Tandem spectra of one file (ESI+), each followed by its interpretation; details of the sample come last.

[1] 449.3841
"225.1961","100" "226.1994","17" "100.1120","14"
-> Level 2: Dicyclohexylurea | C13H24N2O | [2M+H]+ | C1CCCCC1NC(=O)NC1CCCCC1. (Organic acids and derivatives > Organic carbonic acids and derivatives). Elutes at 8.4 min.
Peaks:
100.1120: C6H14N+ from *NC1CCCCC1
225.1961: C13H25N2O+

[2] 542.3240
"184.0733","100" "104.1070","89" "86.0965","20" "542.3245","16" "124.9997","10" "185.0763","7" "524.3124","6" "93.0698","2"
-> [M+H]+ of LPC 20:5, C28H48NO7P (rule-based lipid annotation). Elutes at 9.8 min.
Peaks:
86.0965: C5H12N+
104.1070: C5H14NO+
124.9997: C2H6O4P+
184.0733: C5H15NO4P+
524.3124: C28H47NO6P+ loss of H2O
542.3245: C28H49NO7P+ (precursor)

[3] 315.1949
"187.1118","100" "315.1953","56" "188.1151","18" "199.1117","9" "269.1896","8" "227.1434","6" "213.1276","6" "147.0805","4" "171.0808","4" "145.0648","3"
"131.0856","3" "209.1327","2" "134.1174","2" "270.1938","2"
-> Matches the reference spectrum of 1,4a-dimethyl-9-oxo-7-propan-2-yl-3,4,10,10a-tetrahydro-2H-phenanthrene-1-carboxylic acid. Formula C20H26O3, ion [M+H]+, structure CC(C)c1ccc2c(c1)C(=O)CC1C(C)(C(=O)O)CCCC21C. Regioisomers cannot be ruled out by MS2. Belongs to Lipids and lipid-like molecules / Prenol lipids. Elutes at 10.1 min.
Peaks:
131.0856: C10H11+ loss of C10H16O3
145.0648: C10H9O+ loss of C10H18O2
147.0805: C10H11O+ loss of C10H16O2
171.0808: C12H11O+ loss of C8H16O2
187.1118: C13H15O+ loss of C7H12O2
199.1117: C14H15O+ loss of C6H12O2
209.1327: C16H17+ loss of C4H10O3
213.1276: C15H17O+ loss of C5H10O2
227.1434: C16H19O+ loss of C4H8O2
269.1896: C19H25O+ loss of CH2O2
315.1953: C20H27O3+ (precursor)

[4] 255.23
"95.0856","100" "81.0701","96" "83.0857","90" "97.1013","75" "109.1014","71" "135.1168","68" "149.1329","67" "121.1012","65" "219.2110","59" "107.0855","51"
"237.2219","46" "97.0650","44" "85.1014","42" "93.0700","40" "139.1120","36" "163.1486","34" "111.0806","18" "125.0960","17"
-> Level 3: C16H30O2 | [M+H]+ | FA 16:1 or isomer. (fatty acid). Elutes at 10.2 min.
Peaks:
81.0701: C6H9+ loss of C10H22O2
83.0857: C6H11+ loss of C10H20O2
85.1014: C6H13+ loss of C10H18O2
93.0700: C7H9+ loss of C9H22O2
95.0856: C7H11+ loss of C9H20O2
97.0650: C6H9O+ loss of C10H22O
97.1013: C7H13+ loss of C9H18O2
107.0855: C8H11+ loss of C8H20O2
109.1014: C8H13+ loss of C8H18O2
111.0806: C7H11O+ loss of C9H20O
121.1012: C9H13+ loss of C7H18O2
125.0960: C8H13O+ loss of C8H18O
135.1168: C10H15+ loss of C6H16O2
139.1120: C9H15O+ loss of C7H16O

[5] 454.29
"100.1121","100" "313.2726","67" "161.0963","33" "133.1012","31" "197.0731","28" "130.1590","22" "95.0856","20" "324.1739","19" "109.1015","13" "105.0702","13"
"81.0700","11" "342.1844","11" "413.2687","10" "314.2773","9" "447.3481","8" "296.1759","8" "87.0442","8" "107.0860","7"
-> Level 3: LPE 16:0 | C21H44NO7P | [M+H]+. The spectrum gives chain length, not branching or attachment site. Elutes at 10.2 min.
Peaks:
81.0700: C6H9+
87.0442: C4H7O2+
95.0856: C7H11+
100.1121: C6H14N+
105.0702: C8H9+
107.0860: C8H11+
109.1015: C8H13+
130.1590: C8H20N+
133.1012: C10H13+
161.0963: C11H13O+
313.2726: C19H37O3+ loss of C2H8NO4P

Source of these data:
Source given for the study: environmental samples
Acquired on: Q Exactive
Preparation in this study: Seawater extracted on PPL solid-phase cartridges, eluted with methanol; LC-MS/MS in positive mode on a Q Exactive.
Run details: material: seawater dissolved organic matter; extract: PPL solid-phase extraction; method: positive mode
Data set: Marine DOM Hawaii K-Bay Survey
Tags: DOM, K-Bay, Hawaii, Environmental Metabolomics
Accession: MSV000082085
